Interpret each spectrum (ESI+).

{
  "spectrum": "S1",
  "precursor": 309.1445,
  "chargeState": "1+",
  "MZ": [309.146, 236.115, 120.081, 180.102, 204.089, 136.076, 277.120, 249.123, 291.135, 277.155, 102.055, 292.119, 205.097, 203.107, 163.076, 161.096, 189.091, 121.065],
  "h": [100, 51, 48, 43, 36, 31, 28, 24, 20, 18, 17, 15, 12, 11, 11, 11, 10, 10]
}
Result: C15H21N2O5+; most likely C15H20N2O5 as [M+H]+. No structure assigned. Elutes at 4.4 min.
Peak assignments: 102.055: C4H8NO2+ | 120.081: C8H10N+ (C7H11NO5 lost) | 121.065: C8H9O+ (C7H12N2O4 lost) | 136.076: C8H10NO+ (C7H11NO4 lost) | 161.096: C11H13O+ (C4H8N2O4 lost) | 163.076: C10H11O2+ (C5H10N2O3 lost) | 180.102: C10H14NO2+ (C5H7NO3 lost) | 189.091: C12H13O2+ (C3H8N2O3 lost) | 203.107: C13H15O2+ (C2H6N2O3 lost) | 204.089: C11H12N2O2+• | 205.097: C11H13N2O2+ (C4H8O3 lost) | 236.115: C12H16N2O3+• | 249.123: C13H17N2O3+ (C2H4O2 lost) | 292.119: C15H18NO5+ (NH3 lost) | 309.146: C15H21N2O5+ precursor

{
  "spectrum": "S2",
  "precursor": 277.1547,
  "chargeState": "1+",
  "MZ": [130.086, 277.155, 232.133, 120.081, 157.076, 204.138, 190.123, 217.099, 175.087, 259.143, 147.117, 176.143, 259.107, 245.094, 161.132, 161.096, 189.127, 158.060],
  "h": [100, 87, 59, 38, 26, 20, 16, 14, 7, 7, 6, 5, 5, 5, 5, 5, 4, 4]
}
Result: Tentative composition C15H21N2O3+. Elutes at 4.4 min.
Peak assignments: 120.081: C8H10N+ (C7H11NO3 lost) | 130.086: C6H12NO2+ (C9H9NO lost) | 147.117: C11H15+ (C4H6N2O3 lost) | 157.076: C10H9N2+ (C5H12O3 lost) | 158.060: C10H8NO+ (C5H13NO2 lost) | 161.096: C11H13O+ (C4H8N2O2 lost) | 161.132: C12H17+ (C3H4N2O3 lost) | 175.087: C10H11N2O+ (C5H10O2 lost) | 176.143: C12H18N+ (C3H3NO3 lost) | 189.127: C13H17O+ (C2H4N2O2 lost) | 190.123: C12H16NO+ (C3H5NO2 lost) | 204.138: C13H18NO+ (C2H3NO2 lost) | 232.133: C14H18NO2+ (CH3NO lost) | 259.143: C15H19N2O2+ (H2O lost) | 277.155: C15H21N2O3+ precursor

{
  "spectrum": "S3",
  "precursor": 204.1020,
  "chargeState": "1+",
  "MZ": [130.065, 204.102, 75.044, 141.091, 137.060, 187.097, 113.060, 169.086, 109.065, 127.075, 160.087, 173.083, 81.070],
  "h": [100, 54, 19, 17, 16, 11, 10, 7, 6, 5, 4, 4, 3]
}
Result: Composition C12H14NO2+; not identified further. Elutes at 4.4 min.
Peak assignments: 75.044: C3H7O2+ (C9H7N lost) | 109.065: C7H9O+ (C5H5NO lost) | 113.060: C6H9O2+ (C6H5N lost) | 127.075: C7H11O2+ (C5H3N lost) | 130.065: C9H8N+ (C3H6O2 lost) | 137.060: C8H9O2+ (C4H5N lost) | 204.102: C12H14NO2+ precursor

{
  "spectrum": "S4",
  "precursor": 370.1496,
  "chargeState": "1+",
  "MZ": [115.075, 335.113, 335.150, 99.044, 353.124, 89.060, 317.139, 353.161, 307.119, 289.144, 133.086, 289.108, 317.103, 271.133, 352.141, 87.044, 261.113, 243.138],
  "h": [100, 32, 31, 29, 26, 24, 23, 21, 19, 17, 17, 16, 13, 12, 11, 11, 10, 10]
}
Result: C17H24NO8+; most likely C17H20O8 as [M+NH4]+. No structure assigned. Elutes at 4.4 min.
Peak assignments: 87.044: C4H7O2+ | 89.060: C4H9O2+ | 99.044: C5H7O2+ | 115.075: C6H11O2+ | 133.086: C6H13O3+ | 243.138: C16H19O2+ (CH5NO6 lost) | 261.113: C15H17O4+ (C2H7NO4 lost) | 289.108: C16H17O5+ (CH7NO3 lost) | 307.119: C16H19O6+ (CH5NO2 lost) | 317.103: C17H17O6+ (2 H2O + NH3 lost) | 335.113: C17H19O7+ (H2O + NH3 lost) | 353.124: C17H21O8+ (NH3 lost)

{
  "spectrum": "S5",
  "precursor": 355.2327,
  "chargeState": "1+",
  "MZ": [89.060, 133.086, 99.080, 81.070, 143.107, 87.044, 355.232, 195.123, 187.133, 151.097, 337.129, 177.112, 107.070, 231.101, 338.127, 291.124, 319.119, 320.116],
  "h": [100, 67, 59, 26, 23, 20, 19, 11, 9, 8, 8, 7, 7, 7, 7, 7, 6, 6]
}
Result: C16H35O8+; most likely C16H34O8 as [M+H]+. No structure assigned. Elutes at 4.5 min.
Peak assignments: 81.070: C6H9+ | 87.044: C4H7O2+ | 89.060: C4H9O2+ | 99.080: C6H11O+ | 107.070: C4H11O3+ | 133.086: C6H13O3+ | 143.107: C8H15O2+ | 151.097: C6H15O4+ | 177.112: C8H17O4+ (C8H18O4 lost) | 187.133: C10H19O3+ (C6H16O5 lost) | 195.123: C8H19O5+ (C8H16O3 lost) | 355.232: C16H35O8+ precursor

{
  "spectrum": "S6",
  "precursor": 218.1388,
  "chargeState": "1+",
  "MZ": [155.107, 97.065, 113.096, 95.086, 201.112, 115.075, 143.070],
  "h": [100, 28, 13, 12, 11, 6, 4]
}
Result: Composition C10H20NO4+; not identified further. Elutes at 4.5 min.
Peak assignments: 95.086: C7H11+ (C3H9NO4 lost) | 97.065: C6H9O+ (C4H11NO3 lost) | 113.096: C7H13O+ (C3H7NO3 lost) | 115.075: C6H11O2+ (C4H9NO2 lost) | 143.070: C7H11O3+ (C3H9NO lost) | 155.107: C9H15O2+ (CH5NO2 lost) | 201.112: C10H17O4+ (NH3 lost)

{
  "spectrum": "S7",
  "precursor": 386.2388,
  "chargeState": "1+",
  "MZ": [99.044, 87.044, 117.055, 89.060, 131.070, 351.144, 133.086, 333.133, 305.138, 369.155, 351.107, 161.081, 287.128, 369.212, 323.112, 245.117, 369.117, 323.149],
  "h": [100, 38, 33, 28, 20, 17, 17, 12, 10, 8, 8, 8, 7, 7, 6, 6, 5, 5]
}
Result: C16H36NO9+; most likely C16H32O9 as [M+NH4]+. No structure assigned. Elutes at 4.5 min.
Peak assignments: 87.044: C4H7O2+ | 89.060: C4H9O2+ | 99.044: C5H7O2+ | 117.055: C5H9O3+ | 131.070: C6H11O3+ | 133.086: C6H13O3+ | 161.081: C7H13O4+ | 369.212: C16H33O9+ (NH3 lost)
Possible structures for C16H32O9 [M+NH4]+ (probability): COC(=O)CCOCCOCCOCCOCCOCCOCCO (0.10) | something else (0.90)

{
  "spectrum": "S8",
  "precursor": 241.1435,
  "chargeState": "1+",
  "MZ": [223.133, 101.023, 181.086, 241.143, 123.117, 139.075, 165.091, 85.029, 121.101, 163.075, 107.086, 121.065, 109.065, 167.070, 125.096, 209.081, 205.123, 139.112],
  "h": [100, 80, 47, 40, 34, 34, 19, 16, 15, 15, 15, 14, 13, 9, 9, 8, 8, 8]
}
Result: C13H21O4+; most likely C13H20O4 as [M+H]+. No structure assigned. Elutes at 4.5 min.
Peak assignments: 85.029: C4H5O2+ (C9H16O2 lost) | 101.023: C4H5O3+ (C9H16O lost) | 107.086: C8H11+ (C5H10O4 lost) | 109.065: C7H9O+ (C6H12O3 lost) | 121.065: C8H9O+ (C5H12O3 lost) | 121.101: C9H13+ (C4H8O4 lost) | 123.117: C9H15+ (C4H6O4 lost) | 125.096: C8H13O+ (C5H8O3 lost) | 139.075: C8H11O2+ (C5H10O2 lost) | 139.112: C9H15O+ (C4H6O3 lost) | 163.075: C10H11O2+ (C3H10O2 lost) | 165.091: C10H13O2+ (C3H8O2 lost) | 167.070: C9H11O3+ (C4H10O lost) | 181.086: C10H13O3+ (C3H8O lost) | 205.123: C13H17O2+ (2 H2O lost) | 223.133: C13H19O3+ (H2O lost) | 241.143: C13H21O4+ precursor

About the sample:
Source given for the study: environmental samples
Acquired on: Q Exactive
Preparation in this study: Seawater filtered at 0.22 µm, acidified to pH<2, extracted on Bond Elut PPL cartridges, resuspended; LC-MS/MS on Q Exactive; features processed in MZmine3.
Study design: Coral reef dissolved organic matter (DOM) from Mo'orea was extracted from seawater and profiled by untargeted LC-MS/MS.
Method: Q Exactive LC-MS/MS, PPL extract
Material: seawater DOM (PPL extract)
Setting: coral reef, Mo'orea
Study: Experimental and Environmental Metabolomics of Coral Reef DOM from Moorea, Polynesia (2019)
